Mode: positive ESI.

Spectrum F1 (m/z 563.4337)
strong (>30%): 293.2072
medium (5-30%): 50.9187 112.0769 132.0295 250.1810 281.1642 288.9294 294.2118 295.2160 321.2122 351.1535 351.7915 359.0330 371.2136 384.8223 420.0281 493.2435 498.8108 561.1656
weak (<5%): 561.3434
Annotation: Ion formula C32H60NaO6+; adduct and structure open. Another ion of the same compound would help confirm this. It comes off at 5.3 min.

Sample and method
Organism: Cyanobacteria
MS platform: maXis
Preparation in this study: Cyanobacterial extracts fractionated in 96-well plates, analyzed by LC-ESI-qToF MS/MS on a maXis instrument.
Method: LC-ESI-qToF MS/MS, maXis
Data set: Cyanobacteria
Repository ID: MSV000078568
